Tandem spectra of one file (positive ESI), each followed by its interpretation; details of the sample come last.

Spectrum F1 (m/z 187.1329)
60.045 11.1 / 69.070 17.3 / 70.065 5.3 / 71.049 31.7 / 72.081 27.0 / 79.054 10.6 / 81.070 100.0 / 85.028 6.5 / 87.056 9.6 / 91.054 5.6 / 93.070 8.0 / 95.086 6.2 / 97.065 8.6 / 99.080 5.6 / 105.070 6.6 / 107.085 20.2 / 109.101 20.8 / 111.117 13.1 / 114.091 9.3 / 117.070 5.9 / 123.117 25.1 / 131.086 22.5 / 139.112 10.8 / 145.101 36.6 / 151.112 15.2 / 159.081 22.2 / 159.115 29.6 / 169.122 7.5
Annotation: C10H19O3+; most likely C10H18O3 as [M+H]+. No structure assigned. Confidence 0.91. RT = 120 s.
Peak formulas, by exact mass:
  69.070 = C5H9+
  71.049 = C4H7O+
  79.054 = C6H7+
  81.070 = C6H9+
  85.028 = C4H5O2+
  91.054 = C7H7+ loss of C3H12O3
  93.070 = C7H9+ loss of C3H10O3
  95.086 = C7H11+ loss of C3H8O3
  97.065 = C6H9O+ loss of C4H10O2
  99.080 = C6H11O+ loss of C4H8O2
  105.070 = C8H9+ loss of C2H10O3
  107.085 = C8H11+ loss of C2H8O3
  109.101 = C8H13+ loss of C2H6O3
  111.117 = C8H15+ loss of C2H4O3
  117.070 = C9H9+ loss of CH10O3
  139.112 = C9H15O+ loss of CH4O2
  151.112 = C10H15O+ loss of 2 H2O
  169.122 = C10H17O2+ loss of H2O

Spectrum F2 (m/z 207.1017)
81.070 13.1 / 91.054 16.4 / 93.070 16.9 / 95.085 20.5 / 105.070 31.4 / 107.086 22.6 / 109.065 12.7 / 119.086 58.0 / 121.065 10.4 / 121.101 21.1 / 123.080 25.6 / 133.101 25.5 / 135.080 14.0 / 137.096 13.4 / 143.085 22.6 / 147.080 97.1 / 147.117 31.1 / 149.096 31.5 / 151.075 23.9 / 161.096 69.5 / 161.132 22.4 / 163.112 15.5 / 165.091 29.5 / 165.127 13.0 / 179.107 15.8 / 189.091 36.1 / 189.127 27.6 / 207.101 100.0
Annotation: Ion formula C12H15O3+; adduct and structure open. Confidence 1.00. RT = 122 s.
Peak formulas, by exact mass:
  81.070 = C6H9+
  91.054 = C7H7+
  93.070 = C7H9+
  95.085 = C7H11+
  105.070 = C8H9+
  107.086 = C8H11+
  109.065 = C7H9O+ loss of C5H6O2
  119.086 = C9H11+ loss of C3H4O3
  121.065 = C8H9O+ loss of C4H6O2
  123.080 = C8H11O+ loss of C4H4O2
  135.080 = C9H11O+ loss of C3H4O2
  137.096 = C9H13O+ loss of C3H2O2
  143.085 = C11H11+ loss of CH2O2 + H2O
  147.080 = C10H11O+ loss of C2H4O2
  149.096 = C10H13O+ loss of C2H2O2
  151.075 = C9H11O2+ loss of C3H4O
  161.096 = C11H13O+ loss of CH2O2
  163.112 = C11H15O+ loss of CO2
  165.091 = C10H13O2+ loss of C2H2O
  179.107 = C11H15O2+ loss of CO
  189.091 = C12H13O2+ loss of H2O
  207.101 = C12H15O3+ precursor

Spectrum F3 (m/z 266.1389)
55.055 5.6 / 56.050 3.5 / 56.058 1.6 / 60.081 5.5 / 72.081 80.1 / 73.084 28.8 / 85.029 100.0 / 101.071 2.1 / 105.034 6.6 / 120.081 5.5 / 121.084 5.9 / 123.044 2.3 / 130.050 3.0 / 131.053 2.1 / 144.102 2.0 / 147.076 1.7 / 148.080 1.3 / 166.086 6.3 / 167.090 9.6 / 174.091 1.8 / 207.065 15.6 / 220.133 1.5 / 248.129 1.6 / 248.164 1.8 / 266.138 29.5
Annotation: Ion formula C14H20NO4+; adduct and structure open. Confidence 1.00. RT = 123 s.
Peak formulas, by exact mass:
  55.055 = C4H7+
  60.081 = C3H10N+
  72.081 = C4H10N+
  85.029 = C4H5O2+
  105.034 = C7H5O+
  120.081 = C8H10N+
  166.086 = C9H12NO2+
  207.065 = C11H11O4+ loss of C3H9N
  266.138 = C14H20NO4+ precursor

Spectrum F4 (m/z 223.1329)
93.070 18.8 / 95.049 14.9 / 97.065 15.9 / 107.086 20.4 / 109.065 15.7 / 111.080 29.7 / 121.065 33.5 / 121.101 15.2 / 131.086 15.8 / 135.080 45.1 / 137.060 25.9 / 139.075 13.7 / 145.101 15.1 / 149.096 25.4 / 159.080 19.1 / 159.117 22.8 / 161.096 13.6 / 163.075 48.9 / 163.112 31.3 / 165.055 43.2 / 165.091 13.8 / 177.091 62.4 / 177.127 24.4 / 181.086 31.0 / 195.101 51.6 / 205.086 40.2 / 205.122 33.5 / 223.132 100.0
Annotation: Ion formula C13H19O3+; adduct and structure open. Confidence 0.99. RT = 127 s.
Peak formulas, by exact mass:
  93.070 = C7H9+
  95.049 = C6H7O+
  97.065 = C6H9O+
  107.086 = C8H11+
  109.065 = C7H9O+
  111.080 = C7H11O+
  121.065 = C8H9O+
  135.080 = C9H11O+ loss of C4H8O2
  137.060 = C8H9O2+ loss of C5H10O
  139.075 = C8H11O2+ loss of C5H8O
  149.096 = C10H13O+ loss of C3H6O2
  159.080 = C11H11O+ loss of C2H8O2
  161.096 = C11H13O+ loss of C2H6O2
  163.075 = C10H11O2+ loss of C3H8O
  163.112 = C11H15O+ loss of C2H4O2
  165.055 = C9H9O3+ loss of C4H10
  165.091 = C10H13O2+ loss of C3H6O
  177.091 = C11H13O2+ loss of C2H6O
  177.127 = C12H17O+ loss of CH2O2
  181.086 = C10H13O3+ loss of C3H6
  195.101 = C11H15O3+ loss of C2H4
  205.122 = C13H17O2+ loss of H2O
  223.132 = C13H19O3+ precursor

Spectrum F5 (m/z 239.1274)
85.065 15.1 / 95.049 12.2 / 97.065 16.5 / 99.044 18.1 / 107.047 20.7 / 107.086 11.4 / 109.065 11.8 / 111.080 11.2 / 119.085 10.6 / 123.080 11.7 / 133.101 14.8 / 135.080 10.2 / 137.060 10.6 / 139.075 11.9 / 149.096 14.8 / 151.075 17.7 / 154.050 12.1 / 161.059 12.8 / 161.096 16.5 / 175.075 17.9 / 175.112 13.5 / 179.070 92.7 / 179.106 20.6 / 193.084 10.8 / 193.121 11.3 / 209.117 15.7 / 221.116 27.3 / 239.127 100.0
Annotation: Ion formula C13H19O4+; adduct and structure open. Confidence 0.99. RT = 127 s.
Peak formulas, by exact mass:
  85.065 = C5H9O+
  95.049 = C6H7O+
  97.065 = C6H9O+
  99.044 = C5H7O2+
  107.086 = C8H11+
  109.065 = C7H9O+
  111.080 = C7H11O+
  119.085 = C9H11+
  123.080 = C8H11O+
  135.080 = C9H11O+
  137.060 = C8H9O2+
  139.075 = C8H11O2+
  149.096 = C10H13O+ loss of C3H6O3
  151.075 = C9H11O2+ loss of C4H8O2
  161.059 = C10H9O2+ loss of C3H10O2
  161.096 = C11H13O+ loss of C2H6O3
  175.075 = C11H11O2+ loss of C2H8O2
  175.112 = C12H15O+ loss of CH2O2 + H2O
  179.070 = C10H11O3+ loss of C3H8O
  179.106 = C11H15O2+ loss of C2H4O2
  209.117 = C12H17O3+ loss of CH2O
  239.127 = C13H19O4+ precursor

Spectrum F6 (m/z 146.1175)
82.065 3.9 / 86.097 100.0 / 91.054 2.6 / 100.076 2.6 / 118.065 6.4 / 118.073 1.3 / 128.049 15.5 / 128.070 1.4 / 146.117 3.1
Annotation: Ion formula C7H16NO2+; adduct and structure open. Confidence 1.00. RT = 128 s.
Peak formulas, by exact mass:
  86.097 = C5H12N+ loss of C2H4O2
  146.117 = C7H16NO2+ precursor

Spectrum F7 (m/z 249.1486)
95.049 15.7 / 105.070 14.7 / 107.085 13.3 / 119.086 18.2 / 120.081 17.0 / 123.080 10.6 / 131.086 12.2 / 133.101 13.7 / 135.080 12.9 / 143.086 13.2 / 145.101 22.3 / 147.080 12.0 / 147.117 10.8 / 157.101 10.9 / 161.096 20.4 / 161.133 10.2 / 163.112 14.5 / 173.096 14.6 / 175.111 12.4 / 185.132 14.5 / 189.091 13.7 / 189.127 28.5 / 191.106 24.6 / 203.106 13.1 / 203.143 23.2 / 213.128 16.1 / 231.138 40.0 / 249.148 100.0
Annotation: Level 4: C15H21O3+. RT = 129 s.
Peak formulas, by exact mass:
  95.049 = C6H7O+
  105.070 = C8H9+
  107.085 = C8H11+
  119.086 = C9H11+
  123.080 = C8H11O+
  135.080 = C9H11O+
  143.086 = C11H11+
  147.080 = C10H11O+
  157.101 = C12H13+ loss of C3H8O3
  161.096 = C11H13O+ loss of C4H8O2
  163.112 = C11H15O+ loss of C4H6O2
  173.096 = C12H13O+ loss of C3H8O2
  175.111 = C12H15O+ loss of C3H6O2
  185.132 = C14H17+ loss of CH2O2 + H2O
  189.091 = C12H13O2+ loss of C3H8O
  189.127 = C13H17O+ loss of C2H4O2
  191.106 = C12H15O2+ loss of C3H6O
  203.106 = C13H15O2+ loss of C2H6O
  203.143 = C14H19O+ loss of CH2O2
  213.128 = C15H17O+ loss of 2 H2O
  231.138 = C15H19O2+ loss of H2O
  249.148 = C15H21O3+ precursor

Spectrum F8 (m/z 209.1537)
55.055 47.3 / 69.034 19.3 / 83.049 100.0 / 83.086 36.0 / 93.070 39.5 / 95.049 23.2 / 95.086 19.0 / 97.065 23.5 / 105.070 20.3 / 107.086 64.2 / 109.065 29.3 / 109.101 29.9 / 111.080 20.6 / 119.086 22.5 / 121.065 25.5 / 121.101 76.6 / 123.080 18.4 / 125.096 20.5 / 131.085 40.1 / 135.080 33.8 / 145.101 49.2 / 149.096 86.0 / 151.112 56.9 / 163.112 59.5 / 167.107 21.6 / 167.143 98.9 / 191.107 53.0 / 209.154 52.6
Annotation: Ion formula C13H21O2+; adduct and structure open. Confidence 1.00. RT = 131 s.
Peak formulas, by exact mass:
  55.055 = C4H7+
  69.034 = C4H5O+
  83.049 = C5H7O+
  83.086 = C6H11+
  93.070 = C7H9+
  95.049 = C6H7O+
  95.086 = C7H11+
  97.065 = C6H9O+
  105.070 = C8H9+
  107.086 = C8H11+
  109.065 = C7H9O+
  109.101 = C8H13+
  111.080 = C7H11O+ loss of C6H10O
  119.086 = C9H11+ loss of C4H10O2
  121.065 = C8H9O+ loss of C5H12O
  123.080 = C8H11O+ loss of C5H10O
  125.096 = C8H13O+ loss of C5H8O
  135.080 = C9H11O+ loss of C4H10O
  149.096 = C10H13O+ loss of C3H8O
  151.112 = C10H15O+ loss of C3H6O
  163.112 = C11H15O+ loss of C2H6O
  167.107 = C10H15O2+ loss of C3H6
  167.143 = C11H19O+ loss of C2H2O
  209.154 = C13H21O2+ precursor

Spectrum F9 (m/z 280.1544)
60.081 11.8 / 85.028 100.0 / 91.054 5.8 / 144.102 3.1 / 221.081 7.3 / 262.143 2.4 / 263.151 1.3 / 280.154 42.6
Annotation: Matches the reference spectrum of Phenylacetyl-carnitine. Formula C15H22NO4, ion [M]+, structure C[N+](C)(C)CC(CC(=O)O)OC(=O)Cc1ccccc1. RT = 132 s.
Peak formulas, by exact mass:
  60.081 = C3H10N+ protonated trimethylamine
  85.028 = C4H5O2+ acylcarnitine marker
  91.054 = C7H7+ benzyl/tropylium
  144.102 = C7H14NO2+
  221.081 = C12H13O4+ (piece *CC(CC(=O)O)OC(=O)Cc1ccccc1)
  280.154 = C15H22NO4+ precursor

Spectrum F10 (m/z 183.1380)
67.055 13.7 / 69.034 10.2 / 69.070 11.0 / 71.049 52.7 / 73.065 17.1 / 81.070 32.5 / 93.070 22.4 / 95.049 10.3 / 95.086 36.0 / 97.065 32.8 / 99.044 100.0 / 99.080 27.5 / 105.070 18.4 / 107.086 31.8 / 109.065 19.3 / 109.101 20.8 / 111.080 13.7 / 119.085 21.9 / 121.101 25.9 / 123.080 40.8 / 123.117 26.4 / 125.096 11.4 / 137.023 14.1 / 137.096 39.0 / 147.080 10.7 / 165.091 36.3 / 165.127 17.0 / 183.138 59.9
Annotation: Ion formula C11H19O2+; adduct and structure open. Confidence 1.00. RT = 134 s.
Peak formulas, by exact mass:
  67.055 = C5H7+
  69.034 = C4H5O+
  69.070 = C5H9+
  71.049 = C4H7O+
  73.065 = C4H9O+
  81.070 = C6H9+
  93.070 = C7H9+ loss of C4H10O2
  95.049 = C6H7O+ loss of C5H12O
  95.086 = C7H11+ loss of C4H8O2
  97.065 = C6H9O+ loss of C5H10O
  99.044 = C5H7O2+ loss of C6H12
  99.080 = C6H11O+ loss of C5H8O
  105.070 = C8H9+ loss of C3H10O2
  107.086 = C8H11+ loss of C3H8O2
  109.065 = C7H9O+ loss of C4H10O
  109.101 = C8H13+ loss of C3H6O2
  111.080 = C7H11O+ loss of C4H8O
  119.085 = C9H11+ loss of C2H8O2
  123.080 = C8H11O+ loss of C3H8O
  125.096 = C8H13O+ loss of C3H6O
  137.096 = C9H13O+ loss of C2H6O
  165.127 = C11H17O+ loss of H2O
  183.138 = C11H19O2+ precursor

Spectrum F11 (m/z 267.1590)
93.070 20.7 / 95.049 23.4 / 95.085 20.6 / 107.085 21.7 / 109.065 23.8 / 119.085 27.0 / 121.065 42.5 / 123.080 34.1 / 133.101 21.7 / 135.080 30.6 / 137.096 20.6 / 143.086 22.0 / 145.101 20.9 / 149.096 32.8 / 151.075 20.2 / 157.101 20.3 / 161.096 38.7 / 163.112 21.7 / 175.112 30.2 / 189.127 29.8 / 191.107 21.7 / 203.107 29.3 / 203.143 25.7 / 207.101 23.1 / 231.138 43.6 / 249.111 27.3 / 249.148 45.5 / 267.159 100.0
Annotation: Ion formula C15H23O4+; adduct and structure open. Confidence 1.00. RT = 135 s.
Peak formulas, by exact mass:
  93.070 = C7H9+
  95.049 = C6H7O+
  95.085 = C7H11+
  107.085 = C8H11+
  109.065 = C7H9O+
  119.085 = C9H11+
  121.065 = C8H9O+
  123.080 = C8H11O+
  135.080 = C9H11O+
  137.096 = C9H13O+
  143.086 = C11H11+
  149.096 = C10H13O+
  151.075 = C9H11O2+
  157.101 = C12H13+
  161.096 = C11H13O+
  163.112 = C11H15O+
  175.112 = C12H15O+ loss of C3H8O3
  189.127 = C13H17O+ loss of C2H6O3
  191.107 = C12H15O2+ loss of C3H8O2
  203.107 = C13H15O2+ loss of C2H8O2
  203.143 = C14H19O+ loss of CH2O2 + H2O
  207.101 = C12H15O3+ loss of C3H8O
  231.138 = C15H19O2+ loss of 2 H2O
  249.148 = C15H21O3+ loss of H2O
  267.159 = C15H23O4+ precursor

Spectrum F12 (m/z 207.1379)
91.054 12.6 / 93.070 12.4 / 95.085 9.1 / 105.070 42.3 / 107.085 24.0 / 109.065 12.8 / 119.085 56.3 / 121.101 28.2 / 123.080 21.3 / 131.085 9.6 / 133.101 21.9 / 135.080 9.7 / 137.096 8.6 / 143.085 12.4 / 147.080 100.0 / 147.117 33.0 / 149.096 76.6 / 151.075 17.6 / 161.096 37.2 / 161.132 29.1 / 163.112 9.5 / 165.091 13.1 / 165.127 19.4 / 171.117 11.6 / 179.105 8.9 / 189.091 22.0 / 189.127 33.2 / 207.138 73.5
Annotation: Ion formula C13H19O2+; adduct and structure open. Confidence 1.00. RT = 136 s.
Peak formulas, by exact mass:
  91.054 = C7H7+
  93.070 = C7H9+
  95.085 = C7H11+
  105.070 = C8H9+
  107.085 = C8H11+
  109.065 = C7H9O+ loss of C6H10O
  119.085 = C9H11+ loss of C4H8O2
  123.080 = C8H11O+ loss of C5H8O
  135.080 = C9H11O+ loss of C4H8O
  137.096 = C9H13O+ loss of C4H6O
  143.085 = C11H11+ loss of C2H8O2
  147.080 = C10H11O+ loss of C3H8O
  149.096 = C10H13O+ loss of C3H6O
  151.075 = C9H11O2+ loss of C4H8
  161.096 = C11H13O+ loss of C2H6O
  163.112 = C11H15O+ loss of C2H4O
  165.091 = C10H13O2+ loss of C3H6
  165.127 = C11H17O+ loss of C2H2O
  171.117 = C13H15+ loss of 2 H2O
  189.127 = C13H17O+ loss of H2O
  207.138 = C13H19O2+ precursor

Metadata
Source given for the study: environmental samples
Acquired on: Q Exactive
Preparation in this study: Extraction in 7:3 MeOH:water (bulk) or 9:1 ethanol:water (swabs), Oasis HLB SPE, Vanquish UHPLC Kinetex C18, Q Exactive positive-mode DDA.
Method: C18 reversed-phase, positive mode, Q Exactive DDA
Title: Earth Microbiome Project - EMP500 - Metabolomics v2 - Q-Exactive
